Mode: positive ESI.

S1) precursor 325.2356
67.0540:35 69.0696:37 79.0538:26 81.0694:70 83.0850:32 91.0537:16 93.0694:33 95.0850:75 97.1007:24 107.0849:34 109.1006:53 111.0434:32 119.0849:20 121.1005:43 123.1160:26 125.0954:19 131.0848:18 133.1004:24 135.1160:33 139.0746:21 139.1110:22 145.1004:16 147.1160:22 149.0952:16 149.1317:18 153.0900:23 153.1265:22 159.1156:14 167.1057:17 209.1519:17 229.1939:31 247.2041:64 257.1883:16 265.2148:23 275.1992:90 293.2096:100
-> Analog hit: FA 18:2;O3 | [M+H-H2O]+ | delta +14.0157 | +CH2. That gives C19H33O4+. Treat the relationship as a lead only. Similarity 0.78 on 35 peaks. Elutes at 617 s.
Peak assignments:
- 67.0540 C5H7+
- 69.0696 C5H9+
- 79.0538 C6H7+
- 81.0694 C6H9+
- 83.0850 C6H11+
- 91.0537 C7H7+
- 93.0694 C7H9+
- 95.0850 C7H11+
- 97.1007 C7H13+
- 107.0849 C8H11+
- 109.1006 C8H13+
- 119.0849 C9H11+
- 121.1005 C9H13+
- 123.1160 C9H15+
- 125.0954 C8H13O+
- 131.0848 C10H11+
- 133.1004 C10H13+
- 135.1160 C10H15+
- 139.1110 C9H15O+
- 145.1004 C11H13+
- 147.1160 C11H15+
- 149.0952 C10H13O+
- 149.1317 C11H17+
- 159.1156 C12H15+
- 209.1519 C13H21O2+
- 229.1939 C17H25+ loss of C2H8O4
- 257.1883 C18H25O+ loss of CH8O3
- 275.1992 C18H27O2+ loss of CH6O2
- 293.2096 C18H29O3+ loss of CH4O

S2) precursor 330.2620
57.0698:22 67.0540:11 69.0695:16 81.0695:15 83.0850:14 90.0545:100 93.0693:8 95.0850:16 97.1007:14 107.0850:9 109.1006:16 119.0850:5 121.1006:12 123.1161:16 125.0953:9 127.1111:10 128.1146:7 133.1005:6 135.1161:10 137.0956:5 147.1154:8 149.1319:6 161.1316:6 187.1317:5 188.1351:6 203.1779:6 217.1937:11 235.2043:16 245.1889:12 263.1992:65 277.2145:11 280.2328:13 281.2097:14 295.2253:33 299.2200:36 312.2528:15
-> Ion formula C18H36NO4+; adduct and structure open. Elutes at 615 s.
Peak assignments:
- 57.0698 C4H9+
- 67.0540 C5H7+
- 69.0695 C5H9+
- 81.0695 C6H9+
- 83.0850 C6H11+
- 90.0545 C3H8NO2+
- 93.0693 C7H9+
- 95.0850 C7H11+
- 97.1007 C7H13+
- 107.0850 C8H11+
- 109.1006 C8H13+
- 119.0850 C9H11+
- 121.1006 C9H13+
- 123.1161 C9H15+
- 125.0953 C8H13O+
- 127.1111 C8H15O+
- 133.1005 C10H13+
- 135.1161 C10H15+
- 137.0956 C9H13O+
- 147.1154 C11H15+
- 149.1319 C11H17+
- 161.1316 C12H17+
- 187.1317 C10H19O3+
- 203.1779 C15H23+
- 217.1937 C16H25+
- 235.2043 C16H27O+ loss of C2H9NO3
- 245.1889 C17H25O+ loss of CH11NO3
- 263.1992 C17H27O2+ loss of CH9NO2
- 277.2145 C18H29O2+ loss of 2 H2O + NH3
- 281.2097 C17H29O3+ loss of CH7NO
- 295.2253 C18H31O3+ loss of H2O + NH3
- 299.2200 C17H31O4+ loss of CH5N

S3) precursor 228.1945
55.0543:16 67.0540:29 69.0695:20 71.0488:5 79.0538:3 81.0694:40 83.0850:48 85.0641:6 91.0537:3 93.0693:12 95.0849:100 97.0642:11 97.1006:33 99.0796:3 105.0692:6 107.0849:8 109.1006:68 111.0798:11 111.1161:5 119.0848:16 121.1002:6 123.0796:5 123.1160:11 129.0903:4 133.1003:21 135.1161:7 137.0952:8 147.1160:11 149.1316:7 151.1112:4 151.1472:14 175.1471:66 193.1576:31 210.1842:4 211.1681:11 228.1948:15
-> Ion formula C13H26NO2+; adduct and structure open. Likely class: Fatty Acyls. Elutes at 618 s.
Peak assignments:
- 55.0543 C4H7+
- 67.0540 C5H7+
- 69.0695 C5H9+
- 71.0488 C4H7O+
- 81.0694 C6H9+
- 83.0850 C6H11+
- 85.0641 C5H9O+
- 93.0693 C7H9+
- 95.0849 C7H11+
- 97.0642 C6H9O+
- 97.1006 C7H13+
- 105.0692 C8H9+
- 107.0849 C8H11+
- 109.1006 C8H13+
- 111.0798 C7H11O+
- 111.1161 C8H15+
- 119.0848 C9H11+
- 121.1002 C9H13+
- 123.0796 C8H11O+
- 123.1160 C9H15+
- 133.1003 C10H13+ loss of C3H13NO2
- 135.1161 C10H15+ loss of C3H11NO2
- 147.1160 C11H15+ loss of C2H11NO2
- 149.1316 C11H17+ loss of C2H9NO2
- 151.1112 C10H15O+ loss of C3H11NO
- 151.1472 C11H19+ loss of C2H7NO2
- 175.1471 C13H19+ loss of 2 H2O + NH3
- 193.1576 C13H21O+ loss of H2O + NH3
- 211.1681 C13H23O2+ loss of NH3
- 228.1948 C13H26NO2+ (precursor)

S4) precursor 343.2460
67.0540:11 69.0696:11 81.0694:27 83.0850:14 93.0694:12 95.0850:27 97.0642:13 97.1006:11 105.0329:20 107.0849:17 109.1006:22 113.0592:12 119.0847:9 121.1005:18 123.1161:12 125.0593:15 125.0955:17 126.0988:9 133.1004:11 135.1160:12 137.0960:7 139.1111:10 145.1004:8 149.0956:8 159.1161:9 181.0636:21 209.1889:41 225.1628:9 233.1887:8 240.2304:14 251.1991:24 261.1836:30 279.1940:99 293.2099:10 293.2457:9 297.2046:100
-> Ion C19H35O5+, likely [M+H]+ of C19H34O5; structure open. Elutes at 615 s.
Peak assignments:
- 67.0540 C5H7+
- 69.0696 C5H9+
- 81.0694 C6H9+
- 83.0850 C6H11+
- 93.0694 C7H9+
- 95.0850 C7H11+
- 97.0642 C6H9O+
- 97.1006 C7H13+
- 105.0329 C7H5O+
- 107.0849 C8H11+
- 109.1006 C8H13+
- 113.0592 C6H9O2+
- 119.0847 C9H11+
- 121.1005 C9H13+
- 123.1161 C9H15+
- 125.0593 C7H9O2+
- 125.0955 C8H13O+
- 133.1004 C10H13+
- 135.1160 C10H15+
- 137.0960 C9H13O+
- 139.1111 C9H15O+
- 145.1004 C11H13+
- 149.0956 C10H13O+
- 159.1161 C12H15+
- 209.1889 C14H25O+
- 225.1628 C17H21+
- 233.1887 C16H25O+
- 251.1991 C16H27O2+ loss of C3H8O3
- 261.1836 C17H25O2+ loss of C2H10O3
- 279.1940 C17H27O3+ loss of C2H8O2
- 293.2099 C18H29O3+ loss of CH6O2
- 297.2046 C17H29O4+ loss of C2H6O

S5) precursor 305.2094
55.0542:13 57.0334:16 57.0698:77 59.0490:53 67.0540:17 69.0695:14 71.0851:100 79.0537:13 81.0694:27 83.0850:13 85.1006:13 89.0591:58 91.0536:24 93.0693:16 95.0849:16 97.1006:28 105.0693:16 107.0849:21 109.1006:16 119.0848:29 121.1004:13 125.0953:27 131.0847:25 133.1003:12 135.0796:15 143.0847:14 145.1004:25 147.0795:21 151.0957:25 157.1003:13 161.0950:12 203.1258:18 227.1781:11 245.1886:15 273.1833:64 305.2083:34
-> Ion formula C19H29O3+; adduct and structure open. Elutes at 618 s.
Peak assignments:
- 55.0542 C4H7+
- 57.0334 C3H5O+
- 57.0698 C4H9+
- 59.0490 C3H7O+
- 67.0540 C5H7+
- 69.0695 C5H9+
- 71.0851 C5H11+
- 79.0537 C6H7+
- 81.0694 C6H9+
- 83.0850 C6H11+
- 85.1006 C6H13+
- 91.0536 C7H7+
- 93.0693 C7H9+
- 95.0849 C7H11+
- 97.1006 C7H13+
- 105.0693 C8H9+
- 107.0849 C8H11+
- 109.1006 C8H13+
- 119.0848 C9H11+
- 121.1004 C9H13+
- 125.0953 C8H13O+
- 131.0847 C10H11+
- 133.1003 C10H13+
- 135.0796 C9H11O+
- 143.0847 C11H11+
- 145.1004 C11H13+
- 147.0795 C10H11O+
- 157.1003 C12H13+
- 161.0950 C11H13O+
- 227.1781 C17H23+ loss of C2H6O3
- 245.1886 C17H25O+ loss of C2H4O2
- 273.1833 C18H25O2+ loss of CH4O
- 305.2083 C19H29O3+ (precursor)

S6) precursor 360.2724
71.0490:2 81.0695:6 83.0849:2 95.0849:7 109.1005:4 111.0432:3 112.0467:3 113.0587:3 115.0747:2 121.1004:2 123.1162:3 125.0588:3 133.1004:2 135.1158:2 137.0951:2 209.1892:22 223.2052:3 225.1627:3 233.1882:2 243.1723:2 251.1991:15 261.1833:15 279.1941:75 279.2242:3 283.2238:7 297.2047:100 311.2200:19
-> Ion C19H38NO5+, likely [M+NH4]+ of C19H34O5; structure open. Elutes at 615 s.
Peak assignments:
- 81.0695 C6H9+
- 95.0849 C7H11+
- 209.1892 C14H25O+
- 251.1991 C16H27O2+
- 261.1833 C17H25O2+ loss of C2H13NO3
- 279.1941 C17H27O3+ loss of C2H11NO2
- 297.2047 C17H29O4+ loss of C2H9NO
- 311.2200 C18H31O4+ loss of CH7NO

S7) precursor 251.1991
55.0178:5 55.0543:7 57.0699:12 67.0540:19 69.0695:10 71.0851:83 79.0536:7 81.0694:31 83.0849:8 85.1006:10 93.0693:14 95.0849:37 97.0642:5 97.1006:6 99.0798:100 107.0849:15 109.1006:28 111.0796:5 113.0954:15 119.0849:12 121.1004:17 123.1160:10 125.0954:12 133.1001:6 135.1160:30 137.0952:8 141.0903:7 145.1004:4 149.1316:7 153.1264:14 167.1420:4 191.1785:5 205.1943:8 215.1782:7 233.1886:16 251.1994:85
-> Ion formula C16H27O2+; adduct and structure open. Elutes at 619 s.
Peak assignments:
- 55.0178 C3H3O+
- 55.0543 C4H7+
- 57.0699 C4H9+
- 67.0540 C5H7+
- 69.0695 C5H9+
- 71.0851 C5H11+
- 79.0536 C6H7+
- 81.0694 C6H9+
- 83.0849 C6H11+
- 85.1006 C6H13+
- 93.0693 C7H9+
- 95.0849 C7H11+
- 97.0642 C6H9O+
- 97.1006 C7H13+
- 99.0798 C6H11O+
- 107.0849 C8H11+
- 109.1006 C8H13+
- 111.0796 C7H11O+
- 113.0954 C7H13O+
- 119.0849 C9H11+
- 121.1004 C9H13+
- 123.1160 C9H15+
- 125.0954 C8H13O+
- 133.1001 C10H13+
- 135.1160 C10H15+
- 137.0952 C9H13O+
- 141.0903 C8H13O2+
- 149.1316 C11H17+
- 153.1264 C10H17O+ loss of C6H10O
- 167.1420 C11H19O+ loss of C5H8O
- 191.1785 C14H23+ loss of C2H4O2
- 205.1943 C15H25+ loss of CH2O2
- 215.1782 C16H23+ loss of 2 H2O
- 233.1886 C16H25O+ loss of H2O
- 251.1994 C16H27O2+ (precursor)

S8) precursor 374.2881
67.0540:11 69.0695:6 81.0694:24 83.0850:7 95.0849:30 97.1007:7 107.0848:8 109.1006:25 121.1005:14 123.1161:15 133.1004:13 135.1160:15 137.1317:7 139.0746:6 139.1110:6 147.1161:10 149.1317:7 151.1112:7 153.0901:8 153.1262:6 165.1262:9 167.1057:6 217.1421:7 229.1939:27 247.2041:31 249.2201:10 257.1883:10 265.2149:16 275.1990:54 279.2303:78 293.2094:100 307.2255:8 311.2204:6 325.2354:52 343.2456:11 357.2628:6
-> Ion C20H40NO5+, likely [M+NH4]+ of C20H36O5; structure open. Elutes at 617 s.
Peak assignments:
- 67.0540 C5H7+
- 69.0695 C5H9+
- 81.0694 C6H9+
- 83.0850 C6H11+
- 95.0849 C7H11+
- 97.1007 C7H13+
- 107.0848 C8H11+
- 109.1006 C8H13+
- 121.1005 C9H13+
- 123.1161 C9H15+
- 133.1004 C10H13+
- 135.1160 C10H15+
- 137.1317 C10H17+
- 139.0746 C8H11O2+
- 139.1110 C9H15O+
- 147.1161 C11H15+
- 149.1317 C11H17+
- 151.1112 C10H15O+
- 153.0901 C9H13O2+
- 153.1262 C10H17O+
- 165.1262 C11H17O+
- 167.1057 C10H15O2+
- 217.1421 C11H21O4+
- 229.1939 C17H25+
- 247.2041 C17H27O+
- 249.2201 C17H29O+
- 257.1883 C18H25O+
- 265.2149 C17H29O2+
- 275.1990 C18H27O2+ loss of C2H13NO3
- 279.2303 C18H31O2+ loss of C2H9NO3
- 293.2094 C18H29O3+ loss of C2H11NO2
- 307.2255 C19H31O3+ loss of CH9NO2
- 311.2204 C18H31O4+ loss of C2H9NO
- 325.2354 C19H33O4+ loss of CH7NO
- 343.2456 C19H35O5+ loss of CH5N

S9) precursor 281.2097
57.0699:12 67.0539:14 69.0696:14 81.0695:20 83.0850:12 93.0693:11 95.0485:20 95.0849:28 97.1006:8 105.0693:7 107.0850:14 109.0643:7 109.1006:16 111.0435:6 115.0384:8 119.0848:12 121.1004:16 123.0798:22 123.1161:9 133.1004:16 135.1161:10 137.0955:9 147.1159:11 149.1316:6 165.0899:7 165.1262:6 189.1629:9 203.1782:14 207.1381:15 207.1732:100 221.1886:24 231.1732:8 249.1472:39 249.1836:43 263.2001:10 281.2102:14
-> Ion formula C17H29O3+; adduct and structure open. Elutes at 616 s.
Peak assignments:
- 57.0699 C4H9+
- 67.0539 C5H7+
- 69.0696 C5H9+
- 81.0695 C6H9+
- 83.0850 C6H11+
- 93.0693 C7H9+
- 95.0485 C6H7O+
- 95.0849 C7H11+
- 97.1006 C7H13+
- 105.0693 C8H9+
- 107.0850 C8H11+
- 109.0643 C7H9O+
- 109.1006 C8H13+
- 111.0435 C6H7O2+
- 115.0384 C5H7O3+
- 119.0848 C9H11+
- 121.1004 C9H13+
- 123.0798 C8H11O+
- 123.1161 C9H15+
- 133.1004 C10H13+
- 135.1161 C10H15+
- 137.0955 C9H13O+
- 147.1159 C11H15+
- 149.1316 C11H17+
- 165.0899 C10H13O2+
- 165.1262 C11H17O+
- 189.1629 C14H21+ loss of C3H8O3
- 203.1782 C15H23+ loss of C2H6O3
- 207.1732 C14H23O+ loss of C3H6O2
- 221.1886 C15H25O+ loss of C2H4O2
- 231.1732 C16H23O+ loss of CH6O2
- 249.1836 C16H25O2+ loss of CH4O
- 281.2102 C17H29O3+ (precursor)

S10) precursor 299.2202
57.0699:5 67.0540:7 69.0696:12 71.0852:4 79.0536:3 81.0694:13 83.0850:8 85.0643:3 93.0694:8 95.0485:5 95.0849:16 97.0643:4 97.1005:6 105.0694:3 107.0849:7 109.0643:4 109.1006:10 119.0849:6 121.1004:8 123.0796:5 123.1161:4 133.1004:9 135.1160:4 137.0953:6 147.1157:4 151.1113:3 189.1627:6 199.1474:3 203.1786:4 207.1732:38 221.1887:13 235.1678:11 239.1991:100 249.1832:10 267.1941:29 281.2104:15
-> Ion formula C17H31O4+; adduct and structure open. Elutes at 616 s.
Peak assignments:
- 57.0699 C4H9+
- 67.0540 C5H7+
- 69.0696 C5H9+
- 81.0694 C6H9+
- 83.0850 C6H11+
- 93.0694 C7H9+
- 95.0485 C6H7O+
- 95.0849 C7H11+
- 97.1005 C7H13+
- 107.0849 C8H11+
- 109.1006 C8H13+
- 119.0849 C9H11+
- 121.1004 C9H13+
- 123.0796 C8H11O+
- 123.1161 C9H15+
- 133.1004 C10H13+
- 137.0953 C9H13O+
- 147.1157 C11H15+
- 189.1627 C14H21+
- 207.1732 C14H23O+ loss of C3H8O3
- 221.1887 C15H25O+ loss of C2H6O3
- 235.1678 C15H23O2+ loss of C2H8O2
- 239.1991 C15H27O2+ loss of C2H4O2
- 249.1832 C16H25O2+ loss of CH6O2
- 267.1941 C16H27O3+ loss of CH4O
- 281.2104 C17H29O3+ loss of H2O

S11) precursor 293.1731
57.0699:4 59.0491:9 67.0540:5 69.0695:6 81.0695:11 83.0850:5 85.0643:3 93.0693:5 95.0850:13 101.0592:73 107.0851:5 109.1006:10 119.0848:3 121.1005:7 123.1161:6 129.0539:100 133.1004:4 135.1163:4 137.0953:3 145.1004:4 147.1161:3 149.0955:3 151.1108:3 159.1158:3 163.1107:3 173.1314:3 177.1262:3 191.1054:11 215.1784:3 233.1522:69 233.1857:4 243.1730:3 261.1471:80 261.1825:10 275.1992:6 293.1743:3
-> Ion C17H25O4+, likely [M+H]+ of C17H24O4; structure open. Elutes at 613 s.
Peak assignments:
- 59.0491 C3H7O+
- 67.0540 C5H7+
- 69.0695 C5H9+
- 81.0695 C6H9+
- 83.0850 C6H11+
- 93.0693 C7H9+
- 95.0850 C7H11+
- 101.0592 C5H9O2+
- 107.0851 C8H11+
- 109.1006 C8H13+
- 121.1005 C9H13+
- 123.1161 C9H15+
- 129.0539 C6H9O3+
- 133.1004 C10H13+
- 135.1163 C10H15+
- 191.1054 C12H15O2+
- 233.1522 C15H21O2+ loss of C2H4O2
- 261.1471 C16H21O3+ loss of CH4O
- 293.1743 C17H25O4+ (precursor)
Possible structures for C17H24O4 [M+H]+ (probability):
- COC(=O)CCCC(=O)c1cc(C(C)C)c(OC)cc1C, p=11%
- methyl 5-(4-ethoxy-2,3,6-trimethylphenyl)-5-oxopentanoate, CCOc1cc(C)c(C(=O)CCCC(=O)OC)c(C)c1C, p=6%
- other, p=83%

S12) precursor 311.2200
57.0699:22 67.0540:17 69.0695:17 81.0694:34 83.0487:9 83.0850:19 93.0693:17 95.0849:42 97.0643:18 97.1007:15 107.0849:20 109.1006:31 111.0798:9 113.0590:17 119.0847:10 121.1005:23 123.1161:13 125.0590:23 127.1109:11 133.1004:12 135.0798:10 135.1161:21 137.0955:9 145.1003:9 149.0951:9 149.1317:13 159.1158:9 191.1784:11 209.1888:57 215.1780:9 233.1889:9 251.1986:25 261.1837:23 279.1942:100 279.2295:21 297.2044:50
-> Ion formula C18H31O4+; adduct and structure open. Elutes at 614 s.
Peak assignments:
- 57.0699 C4H9+
- 67.0540 C5H7+
- 69.0695 C5H9+
- 81.0694 C6H9+
- 83.0487 C5H7O+
- 83.0850 C6H11+
- 93.0693 C7H9+
- 95.0849 C7H11+
- 97.0643 C6H9O+
- 97.1007 C7H13+
- 107.0849 C8H11+
- 109.1006 C8H13+
- 111.0798 C7H11O+
- 113.0590 C6H9O2+
- 119.0847 C9H11+
- 121.1005 C9H13+
- 123.1161 C9H15+
- 125.0590 C7H9O2+
- 127.1109 C8H15O+
- 133.1004 C10H13+
- 135.0798 C9H11O+
- 135.1161 C10H15+
- 137.0955 C9H13O+
- 145.1003 C11H13+
- 149.0951 C10H13O+
- 149.1317 C11H17+
- 159.1158 C12H15+
- 191.1784 C14H23+
- 209.1888 C14H25O+
- 215.1780 C16H23+ loss of C2H8O4
- 233.1889 C16H25O+ loss of C2H6O3
- 251.1986 C16H27O2+ loss of C2H4O2
- 261.1837 C17H25O2+ loss of CH6O2
- 279.1942 C17H27O3+ loss of CH4O
- 297.2044 C17H29O4+ loss of CH2

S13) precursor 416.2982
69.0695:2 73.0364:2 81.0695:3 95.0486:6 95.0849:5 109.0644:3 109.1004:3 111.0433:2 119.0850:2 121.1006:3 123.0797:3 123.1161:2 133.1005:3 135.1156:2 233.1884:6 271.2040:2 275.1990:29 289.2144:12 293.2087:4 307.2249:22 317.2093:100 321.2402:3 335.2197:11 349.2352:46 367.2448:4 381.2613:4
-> Ion C22H42NO6+, likely [M+NH4]+ of C22H38O6; structure open. Elutes at 618 s.
Peak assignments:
- 95.0486 C6H7O+
- 95.0849 C7H11+
- 289.2144 C19H29O2+
- 307.2249 C19H31O3+
- 317.2093 C20H29O3+ loss of C2H13NO3
- 335.2197 C20H31O4+ loss of C2H11NO2
- 349.2352 C21H33O4+ loss of CH9NO2
- 367.2448 C21H35O5+ loss of CH7NO
- 381.2613 C22H37O5+ loss of H2O + NH3

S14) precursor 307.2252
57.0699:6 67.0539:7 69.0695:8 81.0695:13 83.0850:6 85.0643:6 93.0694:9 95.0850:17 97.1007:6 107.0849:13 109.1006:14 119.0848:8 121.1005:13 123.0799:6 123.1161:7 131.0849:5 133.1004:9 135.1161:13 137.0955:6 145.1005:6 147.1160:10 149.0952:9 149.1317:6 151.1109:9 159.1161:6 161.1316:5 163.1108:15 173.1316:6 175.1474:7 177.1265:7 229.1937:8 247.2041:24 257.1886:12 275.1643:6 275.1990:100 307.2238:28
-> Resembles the [M+H-2H2O]+ spectrum of FA 18:2;O3 (m/z 293.2111); the precursor differs by +CH2. Ion formula C19H31O3+. Probably one more CH2 (methylated form or homolog); the site is not known. The formula is firmer than the structure. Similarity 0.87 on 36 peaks. Possibly an in-source product of S13. Elutes at 616 s.
Peak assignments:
- 67.0539 C5H7+
- 69.0695 C5H9+
- 81.0695 C6H9+
- 83.0850 C6H11+
- 93.0694 C7H9+
- 95.0850 C7H11+
- 97.1007 C7H13+
- 107.0849 C8H11+
- 109.1006 C8H13+
- 119.0848 C9H11+
- 121.1005 C9H13+
- 123.0799 C8H11O+
- 123.1161 C9H15+
- 131.0849 C10H11+
- 133.1004 C10H13+
- 135.1161 C10H15+
- 137.0955 C9H13O+
- 145.1005 C11H13+
- 147.1160 C11H15+
- 149.0952 C10H13O+
- 149.1317 C11H17+
- 151.1109 C10H15O+
- 159.1161 C12H15+
- 161.1316 C12H17+
- 163.1108 C11H15O+
- 173.1316 C13H17+
- 175.1474 C13H19+
- 177.1265 C12H17O+
- 229.1937 C17H25+ loss of C2H6O3
- 247.2041 C17H27O+ loss of C2H4O2
- 257.1886 C18H25O+ loss of CH6O2
- 275.1990 C18H27O2+ loss of CH4O
- 307.2238 C19H31O3+ (precursor)

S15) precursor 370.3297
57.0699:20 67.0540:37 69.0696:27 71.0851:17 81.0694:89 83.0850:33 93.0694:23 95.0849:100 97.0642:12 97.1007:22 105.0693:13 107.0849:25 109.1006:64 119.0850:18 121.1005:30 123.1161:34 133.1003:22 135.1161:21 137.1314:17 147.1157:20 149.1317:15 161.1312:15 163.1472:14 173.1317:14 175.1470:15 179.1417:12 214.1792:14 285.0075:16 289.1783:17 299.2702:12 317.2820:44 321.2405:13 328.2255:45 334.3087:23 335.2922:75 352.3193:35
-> Ion C22H44NO3+, likely [M+H]+ of C22H43NO3; structure open. Elutes at 615 s.
Peak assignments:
- 57.0699 C4H9+
- 67.0540 C5H7+
- 69.0696 C5H9+
- 71.0851 C5H11+
- 81.0694 C6H9+
- 83.0850 C6H11+
- 93.0694 C7H9+
- 95.0849 C7H11+
- 97.0642 C6H9O+
- 97.1007 C7H13+
- 105.0693 C8H9+
- 107.0849 C8H11+
- 109.1006 C8H13+
- 119.0850 C9H11+
- 121.1005 C9H13+
- 123.1161 C9H15+
- 133.1003 C10H13+
- 135.1161 C10H15+
- 137.1314 C10H17+
- 147.1157 C11H15+
- 149.1317 C11H17+
- 161.1312 C12H17+
- 163.1472 C12H19+
- 173.1317 C13H17+
- 175.1470 C13H19+
- 179.1417 C12H19O+
- 214.1792 C12H24NO2+
- 317.2820 C22H37O+ loss of 2 H2O + NH3
- 334.3087 C22H40NO+ loss of 2 H2O
- 335.2922 C22H39O2+ loss of H2O + NH3
- 352.3193 C22H42NO2+ loss of H2O

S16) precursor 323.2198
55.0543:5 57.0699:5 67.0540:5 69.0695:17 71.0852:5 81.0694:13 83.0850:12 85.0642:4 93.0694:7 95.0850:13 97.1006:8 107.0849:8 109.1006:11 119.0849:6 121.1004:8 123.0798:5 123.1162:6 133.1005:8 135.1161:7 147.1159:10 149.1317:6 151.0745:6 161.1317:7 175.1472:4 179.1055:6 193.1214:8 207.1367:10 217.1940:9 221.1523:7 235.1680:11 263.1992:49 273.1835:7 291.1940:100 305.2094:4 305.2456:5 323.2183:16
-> Ion formula C19H31O4+; adduct and structure open. This ion alone may not settle the call. Elutes at 613 s.
Peak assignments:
- 55.0543 C4H7+
- 57.0699 C4H9+
- 67.0540 C5H7+
- 69.0695 C5H9+
- 71.0852 C5H11+
- 81.0694 C6H9+
- 83.0850 C6H11+
- 85.0642 C5H9O+
- 93.0694 C7H9+
- 95.0850 C7H11+
- 97.1006 C7H13+
- 107.0849 C8H11+
- 109.1006 C8H13+
- 119.0849 C9H11+
- 121.1004 C9H13+
- 123.0798 C8H11O+
- 123.1162 C9H15+
- 133.1005 C10H13+
- 135.1161 C10H15+
- 147.1159 C11H15+
- 149.1317 C11H17+
- 151.0745 C9H11O2+
- 161.1317 C12H17+
- 175.1472 C13H19+
- 179.1055 C11H15O2+
- 193.1214 C12H17O2+
- 207.1367 C13H19O2+
- 217.1940 C16H25+
- 221.1523 C14H21O2+
- 235.1680 C15H23O2+ loss of C4H8O2
- 263.1992 C17H27O2+ loss of C2H4O2
- 273.1835 C18H25O2+ loss of CH6O2
- 291.1940 C18H27O3+ loss of CH4O
- 305.2094 C19H29O3+ loss of H2O
- 323.2183 C19H31O4+ (precursor)

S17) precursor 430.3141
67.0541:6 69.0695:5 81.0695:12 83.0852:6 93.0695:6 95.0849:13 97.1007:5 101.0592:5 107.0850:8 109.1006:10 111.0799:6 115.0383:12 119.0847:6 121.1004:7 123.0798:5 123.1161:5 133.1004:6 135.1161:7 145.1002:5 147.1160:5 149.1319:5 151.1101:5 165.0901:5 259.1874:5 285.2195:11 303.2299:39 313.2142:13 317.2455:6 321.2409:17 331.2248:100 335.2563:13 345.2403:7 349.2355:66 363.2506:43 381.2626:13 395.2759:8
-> Ion C23H44NO6+, likely [M+NH4]+ of C23H40O6; structure open. Elutes at 616 s.
Peak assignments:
- 67.0541 C5H7+
- 69.0695 C5H9+
- 81.0695 C6H9+
- 83.0852 C6H11+
- 93.0695 C7H9+
- 95.0849 C7H11+
- 97.1007 C7H13+
- 101.0592 C5H9O2+
- 107.0850 C8H11+
- 109.1006 C8H13+
- 111.0799 C7H11O+
- 115.0383 C5H7O3+
- 119.0847 C9H11+
- 121.1004 C9H13+
- 123.0798 C8H11O+
- 123.1161 C9H15+
- 133.1004 C10H13+
- 135.1161 C10H15+
- 145.1002 C11H13+
- 147.1160 C11H15+
- 149.1319 C11H17+
- 151.1101 C10H15O+
- 165.0901 C10H13O2+
- 285.2195 C20H29O+
- 303.2299 C20H31O2+
- 313.2142 C21H29O2+
- 317.2455 C21H33O2+
- 321.2409 C20H33O3+
- 331.2248 C21H31O3+ loss of C2H13NO3
- 335.2563 C21H35O3+ loss of C2H9NO3
- 345.2403 C22H33O3+ loss of CH11NO3
- 349.2355 C21H33O4+ loss of C2H11NO2
- 363.2506 C22H35O4+ loss of CH9NO2
- 395.2759 C23H39O5+ loss of H2O + NH3

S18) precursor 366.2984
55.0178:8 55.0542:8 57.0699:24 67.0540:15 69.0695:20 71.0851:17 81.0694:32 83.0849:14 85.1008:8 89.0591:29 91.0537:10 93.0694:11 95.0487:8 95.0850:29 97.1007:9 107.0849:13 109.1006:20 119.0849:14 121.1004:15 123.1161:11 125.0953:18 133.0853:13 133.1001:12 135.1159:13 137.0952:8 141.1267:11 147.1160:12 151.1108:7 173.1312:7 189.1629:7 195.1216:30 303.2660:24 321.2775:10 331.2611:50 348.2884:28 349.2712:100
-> Ion formula C22H40NO3+; adduct and structure open. Elutes at 616 s.
Peak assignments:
- 55.0178 C3H3O+
- 55.0542 C4H7+
- 57.0699 C4H9+
- 67.0540 C5H7+
- 69.0695 C5H9+
- 71.0851 C5H11+
- 81.0694 C6H9+
- 83.0849 C6H11+
- 85.1008 C6H13+
- 91.0537 C7H7+
- 93.0694 C7H9+
- 95.0487 C6H7O+
- 95.0850 C7H11+
- 97.1007 C7H13+
- 107.0849 C8H11+
- 109.1006 C8H13+
- 119.0849 C9H11+
- 121.1004 C9H13+
- 123.1161 C9H15+
- 125.0953 C8H13O+
- 133.1001 C10H13+
- 135.1159 C10H15+
- 137.0952 C9H13O+
- 141.1267 C9H17O+
- 147.1160 C11H15+
- 151.1108 C10H15O+
- 173.1312 C13H17+
- 189.1629 C14H21+
- 303.2660 C21H35O+ loss of CH5NO2
- 321.2775 C21H37O2+ loss of CH3NO
- 331.2611 C22H35O2+ loss of H2O + NH3
- 348.2884 C22H38NO2+ loss of H2O
- 349.2712 C22H37O3+ loss of NH3

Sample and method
Listed for the study as a whole: environmental samples, Synechococcus
Instrument: Q Exactive Plus
Preparation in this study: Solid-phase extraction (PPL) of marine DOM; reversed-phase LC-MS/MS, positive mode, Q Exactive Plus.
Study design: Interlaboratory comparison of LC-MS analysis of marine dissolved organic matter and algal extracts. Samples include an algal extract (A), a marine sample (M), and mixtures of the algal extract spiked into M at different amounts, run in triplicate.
Method: positive mode MS2, Q Exactive Plus
Material: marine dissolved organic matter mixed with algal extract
Project: DOM Inter-Laboratory-LCMS-2021-Lab030
